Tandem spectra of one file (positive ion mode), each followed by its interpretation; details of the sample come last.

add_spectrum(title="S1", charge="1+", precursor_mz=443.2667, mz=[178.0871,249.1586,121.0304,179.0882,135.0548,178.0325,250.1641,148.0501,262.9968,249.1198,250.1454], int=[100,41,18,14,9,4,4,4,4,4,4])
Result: Likely formula C24H34N4O4 ([M+H]+, ion C24H35N4O4+). Retention time: 67 s.
Candidates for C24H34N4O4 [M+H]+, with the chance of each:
- O=C(NCCCNCCCCNCCCNC(=O)c1ccccc1O)c1ccccc1O, p=23%
- O=C(NCCCNCCCCNCCCNC(=O)c1ccc(O)cc1)c1ccc(O)cc1 (in silico), p=9%
- none of these, p=68%

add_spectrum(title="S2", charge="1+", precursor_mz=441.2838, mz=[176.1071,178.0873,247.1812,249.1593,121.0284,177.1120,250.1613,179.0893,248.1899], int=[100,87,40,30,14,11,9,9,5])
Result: Likely formula C25H36N4O3 ([M+H]+, ion C25H37N4O3+). Retention time: 145 s.

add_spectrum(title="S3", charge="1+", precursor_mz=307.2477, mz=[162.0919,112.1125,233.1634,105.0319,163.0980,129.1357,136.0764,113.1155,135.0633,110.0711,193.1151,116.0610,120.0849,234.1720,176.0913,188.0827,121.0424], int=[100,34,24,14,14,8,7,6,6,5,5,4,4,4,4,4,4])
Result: Likely formula C17H30N4O ([M+H]+, ion C17H31N4O+). Likely class: Benzene and substituted derivatives. Retention time: 163 s.
Candidates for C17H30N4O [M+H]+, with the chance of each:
- N-[3-[4-(3-aminopropylamino)butylamino]propyl]benzamide, NCCCNCCCCNCCCNC(=O)c1ccccc1 (in silico), p=18%
- none of these, p=82%

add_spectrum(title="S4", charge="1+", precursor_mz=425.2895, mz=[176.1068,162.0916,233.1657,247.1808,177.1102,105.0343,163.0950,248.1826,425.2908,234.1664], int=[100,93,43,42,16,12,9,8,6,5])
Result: Likely formula C25H36N4O2 ([M+H]+, ion C25H37N4O2+). Likely class: Benzene and substituted derivatives. Retention time: 168 s.
Candidates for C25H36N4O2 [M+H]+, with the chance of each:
- O=C(Cc1ccccc1)NCCCNCCCCNCCCNC(=O)c1ccccc1 (in silico), p=13%
- none of these, p=87%

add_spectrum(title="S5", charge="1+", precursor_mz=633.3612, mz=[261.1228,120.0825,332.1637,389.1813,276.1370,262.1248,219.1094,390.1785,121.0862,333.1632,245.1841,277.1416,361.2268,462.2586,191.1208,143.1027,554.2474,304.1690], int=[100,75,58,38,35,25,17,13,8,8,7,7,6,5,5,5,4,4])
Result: Likely formula C31H48N6O8 ([M+H]+, ion C31H49N6O8+). Likely class: Polypeptides. Retention time: 260 s.

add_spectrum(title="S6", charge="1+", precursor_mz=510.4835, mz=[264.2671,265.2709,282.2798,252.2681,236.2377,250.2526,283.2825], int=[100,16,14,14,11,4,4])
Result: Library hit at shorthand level: Cer 18:1;O2/14:0 | C32H63NO3 | [M+H]+. Class: ceramide. Retention time: 535 s.

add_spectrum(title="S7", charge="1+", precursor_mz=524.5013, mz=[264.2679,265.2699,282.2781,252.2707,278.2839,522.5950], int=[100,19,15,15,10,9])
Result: Lipid: Cer 18:1;O2/15:0 (C33H65NO3, [M+H]+). Retention time: 545 s.

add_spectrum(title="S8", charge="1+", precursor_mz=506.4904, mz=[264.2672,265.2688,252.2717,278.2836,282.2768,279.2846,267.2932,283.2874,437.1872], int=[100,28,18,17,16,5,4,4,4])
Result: [M+H-H2O]+ of Cer 18:1;O2/15:0, C33H65NO3 (rule-based lipid annotation). Retention time: 545 s.

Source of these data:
Source given for the study: animalia
Instrument: maXis
Preparation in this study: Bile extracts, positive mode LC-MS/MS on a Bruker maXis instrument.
Method: positive mode LC-MS/MS, maXis
Material: bile
Project: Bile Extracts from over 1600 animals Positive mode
Tags: Bile Acids, Animals, Bile Salts
Repository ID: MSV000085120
